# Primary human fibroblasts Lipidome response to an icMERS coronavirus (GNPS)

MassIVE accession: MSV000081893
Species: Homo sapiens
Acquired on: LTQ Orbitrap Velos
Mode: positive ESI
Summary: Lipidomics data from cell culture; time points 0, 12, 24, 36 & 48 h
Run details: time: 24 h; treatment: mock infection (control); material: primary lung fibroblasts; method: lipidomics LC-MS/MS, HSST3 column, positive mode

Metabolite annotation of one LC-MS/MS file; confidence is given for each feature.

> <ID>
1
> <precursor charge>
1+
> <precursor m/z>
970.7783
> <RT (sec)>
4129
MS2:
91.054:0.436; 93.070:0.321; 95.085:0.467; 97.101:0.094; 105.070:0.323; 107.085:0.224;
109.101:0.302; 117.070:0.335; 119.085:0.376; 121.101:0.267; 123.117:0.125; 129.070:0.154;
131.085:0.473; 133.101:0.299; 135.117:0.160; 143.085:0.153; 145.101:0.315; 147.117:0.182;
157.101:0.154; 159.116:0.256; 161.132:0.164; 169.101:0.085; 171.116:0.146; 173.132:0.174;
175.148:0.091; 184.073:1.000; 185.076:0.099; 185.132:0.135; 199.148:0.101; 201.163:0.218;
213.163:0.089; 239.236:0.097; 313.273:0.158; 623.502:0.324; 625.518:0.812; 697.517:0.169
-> Fragments: 625.518 C41H69O4+, 131.085 C10H11+, 95.085 C7H11+. Level 3: TG 60:11 | C63H100O6 | [M+NH4]+.

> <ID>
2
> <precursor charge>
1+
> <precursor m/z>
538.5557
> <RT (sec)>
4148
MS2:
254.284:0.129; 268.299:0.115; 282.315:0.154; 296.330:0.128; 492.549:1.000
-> Fragments: 492.549 C34H70N+, 296.330 C20H42N+, 282.315 C19H40N+, 268.299 C18H38N+, 254.284 C17H36N+. Ion C35H72NO2+, likely [M+H]+ of C35H71NO2; structure open. (p = 0.99).
Candidates for C35H71NO2 [M+H]+, with the chance of each: 0.05 CCCCCCCCCCCCCCCCCC(NCCCCCCCCCCCCCCCC)C(=O)O (in silico) | 0.04 CCCCCCCCCCCCCCCCCCNC(CCCCCCCCCCCCCCC)C(=O)O (in silico) | 0.03 CCCCCCCCCCCCCCCCCCC(NCCCCCCCCCCCCCCC)C(=O)O (in silico) | 0.88 something else

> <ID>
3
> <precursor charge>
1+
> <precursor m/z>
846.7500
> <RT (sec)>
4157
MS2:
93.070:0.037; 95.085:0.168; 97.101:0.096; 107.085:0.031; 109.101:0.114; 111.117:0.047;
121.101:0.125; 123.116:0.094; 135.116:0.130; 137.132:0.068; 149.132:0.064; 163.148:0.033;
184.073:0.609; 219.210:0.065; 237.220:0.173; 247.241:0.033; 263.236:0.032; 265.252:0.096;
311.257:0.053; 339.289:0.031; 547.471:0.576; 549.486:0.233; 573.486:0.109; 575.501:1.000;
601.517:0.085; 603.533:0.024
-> Assigned ions: 575.501 C37H67O4+, 549.486 C35H65O4+, 547.471 C35H63O4+, 237.220 C16H29O+. [M+NH4]+ of TG 50:3, C53H96O6 (rule-based lipid annotation). Sum composition; the individual chains are not resolved.

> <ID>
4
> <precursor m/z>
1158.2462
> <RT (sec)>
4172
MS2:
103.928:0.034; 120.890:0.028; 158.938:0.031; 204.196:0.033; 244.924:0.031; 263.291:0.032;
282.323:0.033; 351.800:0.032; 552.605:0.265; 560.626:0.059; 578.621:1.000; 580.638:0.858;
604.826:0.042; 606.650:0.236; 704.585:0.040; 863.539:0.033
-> No annotation.

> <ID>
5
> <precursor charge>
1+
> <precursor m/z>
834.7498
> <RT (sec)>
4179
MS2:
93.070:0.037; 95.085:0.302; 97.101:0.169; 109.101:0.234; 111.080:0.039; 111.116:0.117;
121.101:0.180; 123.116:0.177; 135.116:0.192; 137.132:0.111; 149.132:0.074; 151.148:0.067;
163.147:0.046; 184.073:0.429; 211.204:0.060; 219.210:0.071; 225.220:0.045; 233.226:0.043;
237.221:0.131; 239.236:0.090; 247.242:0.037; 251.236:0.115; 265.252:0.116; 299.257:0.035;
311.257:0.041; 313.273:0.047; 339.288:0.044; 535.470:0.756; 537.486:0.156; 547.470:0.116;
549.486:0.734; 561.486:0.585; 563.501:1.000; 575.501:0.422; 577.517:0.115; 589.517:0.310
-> Peaks explained: 563.501 C36H67O4+, 561.486 C36H65O4+, 549.486 C35H65O4+, 535.470 C34H63O4+. Level 3: TG 49:2 | C52H96O6 | [M+NH4]+.

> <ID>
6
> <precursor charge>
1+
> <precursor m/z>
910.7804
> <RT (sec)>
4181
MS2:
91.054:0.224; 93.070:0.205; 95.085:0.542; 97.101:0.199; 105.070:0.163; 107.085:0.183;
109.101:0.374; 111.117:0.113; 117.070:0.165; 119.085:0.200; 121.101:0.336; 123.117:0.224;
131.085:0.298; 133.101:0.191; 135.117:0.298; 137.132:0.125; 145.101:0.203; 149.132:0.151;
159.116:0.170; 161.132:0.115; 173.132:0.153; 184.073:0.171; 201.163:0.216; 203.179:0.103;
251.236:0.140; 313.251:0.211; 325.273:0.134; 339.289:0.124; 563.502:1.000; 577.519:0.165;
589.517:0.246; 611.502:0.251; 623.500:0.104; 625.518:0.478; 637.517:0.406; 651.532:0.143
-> Peaks explained: 563.502 C36H67O4+, 95.085 C7H11+. triacylglycerol; TG 55:6; C58H100O6; [M+NH4]+.

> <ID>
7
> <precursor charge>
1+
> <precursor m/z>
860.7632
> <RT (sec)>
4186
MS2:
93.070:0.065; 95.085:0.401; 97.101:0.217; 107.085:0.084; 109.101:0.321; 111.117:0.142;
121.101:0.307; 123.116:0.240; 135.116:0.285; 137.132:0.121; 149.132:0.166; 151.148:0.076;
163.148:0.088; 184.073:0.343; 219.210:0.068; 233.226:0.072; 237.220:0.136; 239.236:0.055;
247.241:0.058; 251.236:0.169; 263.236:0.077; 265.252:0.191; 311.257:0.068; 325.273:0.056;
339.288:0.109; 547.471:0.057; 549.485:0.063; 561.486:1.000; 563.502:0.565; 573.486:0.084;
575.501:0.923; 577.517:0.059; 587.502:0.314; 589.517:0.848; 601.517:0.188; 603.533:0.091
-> Fragment formulas: 575.501 C37H67O4+, 561.486 C36H65O4+. Lipid: TG 51:3 (C54H98O6, [M+NH4]+).

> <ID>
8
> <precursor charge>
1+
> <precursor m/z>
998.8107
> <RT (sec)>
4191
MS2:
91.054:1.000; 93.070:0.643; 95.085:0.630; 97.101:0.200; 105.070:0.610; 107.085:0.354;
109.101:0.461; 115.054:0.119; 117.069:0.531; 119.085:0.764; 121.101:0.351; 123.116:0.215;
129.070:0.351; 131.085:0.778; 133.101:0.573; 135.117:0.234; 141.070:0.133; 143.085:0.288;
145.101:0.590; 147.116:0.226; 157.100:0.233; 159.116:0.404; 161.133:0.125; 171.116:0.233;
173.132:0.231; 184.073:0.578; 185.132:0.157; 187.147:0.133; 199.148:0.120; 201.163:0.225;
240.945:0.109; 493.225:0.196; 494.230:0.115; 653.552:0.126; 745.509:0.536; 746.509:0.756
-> Level 3: C65H104O6 | [M+NH4]+ | TG 62:11 or isomer.

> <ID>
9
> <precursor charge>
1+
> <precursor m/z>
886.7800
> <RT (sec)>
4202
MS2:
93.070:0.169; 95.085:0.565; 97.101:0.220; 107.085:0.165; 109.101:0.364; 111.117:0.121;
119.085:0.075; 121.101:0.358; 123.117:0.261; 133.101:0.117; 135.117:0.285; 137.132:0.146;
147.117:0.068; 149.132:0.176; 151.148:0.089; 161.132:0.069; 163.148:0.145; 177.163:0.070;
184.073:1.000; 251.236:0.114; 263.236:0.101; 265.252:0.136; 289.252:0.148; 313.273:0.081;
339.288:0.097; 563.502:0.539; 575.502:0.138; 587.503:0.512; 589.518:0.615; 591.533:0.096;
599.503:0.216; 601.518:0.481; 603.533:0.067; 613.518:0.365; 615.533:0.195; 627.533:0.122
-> Fragments: 589.518 C38H69O4+, 95.085 C7H11+. Level 3: TG 53:4 | C56H100O6 | [M+NH4]+.

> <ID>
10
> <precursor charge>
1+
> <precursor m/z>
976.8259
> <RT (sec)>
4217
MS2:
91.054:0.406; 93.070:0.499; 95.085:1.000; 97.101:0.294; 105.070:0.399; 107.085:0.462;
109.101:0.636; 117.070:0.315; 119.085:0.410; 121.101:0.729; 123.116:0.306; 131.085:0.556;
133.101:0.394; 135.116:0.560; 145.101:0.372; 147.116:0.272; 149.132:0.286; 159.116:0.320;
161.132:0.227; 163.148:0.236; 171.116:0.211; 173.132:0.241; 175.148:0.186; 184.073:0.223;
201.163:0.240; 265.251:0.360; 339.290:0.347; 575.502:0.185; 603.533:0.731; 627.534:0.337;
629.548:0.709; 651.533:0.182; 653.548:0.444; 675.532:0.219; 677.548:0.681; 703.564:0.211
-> Lipid: TG 60:8 (C63H106O6, [M+NH4]+).

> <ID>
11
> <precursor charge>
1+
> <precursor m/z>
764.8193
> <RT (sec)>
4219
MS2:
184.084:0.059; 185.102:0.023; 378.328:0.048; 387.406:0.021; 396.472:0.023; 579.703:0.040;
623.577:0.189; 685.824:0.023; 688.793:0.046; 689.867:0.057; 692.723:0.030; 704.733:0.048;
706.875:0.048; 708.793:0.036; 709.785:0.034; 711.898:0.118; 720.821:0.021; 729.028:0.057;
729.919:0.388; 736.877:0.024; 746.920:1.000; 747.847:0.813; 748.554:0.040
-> Unknown.

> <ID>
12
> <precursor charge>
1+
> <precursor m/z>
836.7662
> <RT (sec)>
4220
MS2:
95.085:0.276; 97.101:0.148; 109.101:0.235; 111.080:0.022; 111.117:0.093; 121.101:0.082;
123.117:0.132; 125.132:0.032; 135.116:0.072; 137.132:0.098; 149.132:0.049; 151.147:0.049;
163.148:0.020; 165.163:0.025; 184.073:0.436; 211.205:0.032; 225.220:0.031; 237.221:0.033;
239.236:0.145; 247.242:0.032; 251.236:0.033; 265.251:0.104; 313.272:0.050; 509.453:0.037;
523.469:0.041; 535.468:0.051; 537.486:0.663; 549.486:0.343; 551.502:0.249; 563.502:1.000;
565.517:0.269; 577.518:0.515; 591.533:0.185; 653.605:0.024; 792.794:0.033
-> Fragment formulas: 563.502 C36H67O4+, 537.486 C34H65O4+. triacylglycerol; TG 49:1; C52H98O6; [M+NH4]+.

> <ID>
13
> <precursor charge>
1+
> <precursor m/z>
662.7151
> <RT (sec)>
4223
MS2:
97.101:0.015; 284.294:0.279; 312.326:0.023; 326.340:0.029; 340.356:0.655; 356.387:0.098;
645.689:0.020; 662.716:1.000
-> Fragment formulas: 356.387 C23H50NO+, 340.356 C22H46NO+, 284.294 C18H38NO+. Best ion formula, uncertain: C45H92NO+. (p = 0.67)

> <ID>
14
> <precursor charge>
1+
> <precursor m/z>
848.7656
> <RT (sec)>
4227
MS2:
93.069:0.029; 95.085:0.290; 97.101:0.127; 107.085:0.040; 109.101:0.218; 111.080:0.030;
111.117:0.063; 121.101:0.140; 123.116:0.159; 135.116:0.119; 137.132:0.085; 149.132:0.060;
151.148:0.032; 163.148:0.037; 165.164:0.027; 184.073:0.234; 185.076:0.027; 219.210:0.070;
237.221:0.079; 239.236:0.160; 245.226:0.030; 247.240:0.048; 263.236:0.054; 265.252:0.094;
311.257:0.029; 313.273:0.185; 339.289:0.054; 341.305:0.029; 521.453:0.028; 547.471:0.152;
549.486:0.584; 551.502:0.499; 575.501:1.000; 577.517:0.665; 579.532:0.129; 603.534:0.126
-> Main product ions: 577.517 C37H69O4+, 575.501 C37H67O4+, 551.502 C35H67O4+, 549.486 C35H65O4+. triacylglycerol; TG 50:2; C53H98O6; [M+NH4]+. Only the total of carbons and double bonds is known.

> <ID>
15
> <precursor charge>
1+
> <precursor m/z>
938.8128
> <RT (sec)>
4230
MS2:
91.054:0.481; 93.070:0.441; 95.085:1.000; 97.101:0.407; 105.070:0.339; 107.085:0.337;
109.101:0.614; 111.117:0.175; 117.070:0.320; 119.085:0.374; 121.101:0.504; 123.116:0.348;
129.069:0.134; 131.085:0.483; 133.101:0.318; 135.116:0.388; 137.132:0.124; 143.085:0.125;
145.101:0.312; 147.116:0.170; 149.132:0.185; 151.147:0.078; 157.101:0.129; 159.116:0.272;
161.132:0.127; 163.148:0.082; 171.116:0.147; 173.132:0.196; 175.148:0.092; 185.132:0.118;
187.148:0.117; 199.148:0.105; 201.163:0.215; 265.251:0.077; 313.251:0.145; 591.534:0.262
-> Assigned ions: 109.101 C8H13+, 95.085 C7H11+. Ion C60H108NO6+, likely [M+NH4]+ of C60H104O6; structure open. (p = 0.98)

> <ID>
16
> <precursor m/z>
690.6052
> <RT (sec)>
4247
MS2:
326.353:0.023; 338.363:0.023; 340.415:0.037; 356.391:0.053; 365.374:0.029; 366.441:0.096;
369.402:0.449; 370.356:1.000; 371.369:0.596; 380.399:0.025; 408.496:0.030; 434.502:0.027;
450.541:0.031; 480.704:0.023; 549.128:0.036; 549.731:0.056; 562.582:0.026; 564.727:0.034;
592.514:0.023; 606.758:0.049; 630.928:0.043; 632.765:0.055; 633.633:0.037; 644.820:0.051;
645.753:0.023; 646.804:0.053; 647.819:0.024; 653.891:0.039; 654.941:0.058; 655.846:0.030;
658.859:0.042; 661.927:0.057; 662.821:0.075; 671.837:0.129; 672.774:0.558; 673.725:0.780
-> Not annotated.

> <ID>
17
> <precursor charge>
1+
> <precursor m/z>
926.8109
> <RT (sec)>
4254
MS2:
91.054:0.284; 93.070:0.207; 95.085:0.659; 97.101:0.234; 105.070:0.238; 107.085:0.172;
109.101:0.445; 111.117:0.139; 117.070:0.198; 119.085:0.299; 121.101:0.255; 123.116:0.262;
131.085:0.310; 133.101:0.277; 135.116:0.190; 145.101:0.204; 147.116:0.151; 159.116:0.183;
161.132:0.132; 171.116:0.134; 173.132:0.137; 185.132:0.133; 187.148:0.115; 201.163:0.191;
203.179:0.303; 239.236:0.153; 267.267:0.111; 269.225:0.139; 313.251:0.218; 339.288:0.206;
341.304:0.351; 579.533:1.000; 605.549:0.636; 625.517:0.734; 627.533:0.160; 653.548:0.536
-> Assigned ions: 625.517 C41H69O4+, 605.549 C39H73O4+, 579.533 C37H71O4+, 95.085 C7H11+. Level 3: TG 56:5 | C59H104O6 | [M+NH4]+.

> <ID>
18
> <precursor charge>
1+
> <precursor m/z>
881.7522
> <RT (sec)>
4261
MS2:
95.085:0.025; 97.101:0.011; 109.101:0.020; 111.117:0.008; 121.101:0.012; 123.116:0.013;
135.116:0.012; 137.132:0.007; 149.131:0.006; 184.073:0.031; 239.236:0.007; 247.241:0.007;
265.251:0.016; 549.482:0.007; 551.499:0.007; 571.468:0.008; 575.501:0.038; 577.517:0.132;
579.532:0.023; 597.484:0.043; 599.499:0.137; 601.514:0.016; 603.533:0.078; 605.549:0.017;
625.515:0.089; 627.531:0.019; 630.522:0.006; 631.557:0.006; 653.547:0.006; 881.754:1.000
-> Peaks explained: 625.515 C39H70NaO4+, 597.484 C37H66NaO4+, 109.101 C8H13+, 95.085 C7H11+. Ion C55H102NaO6+, likely [M+Na]+ of C55H102O6; structure open. (p = 0.92)
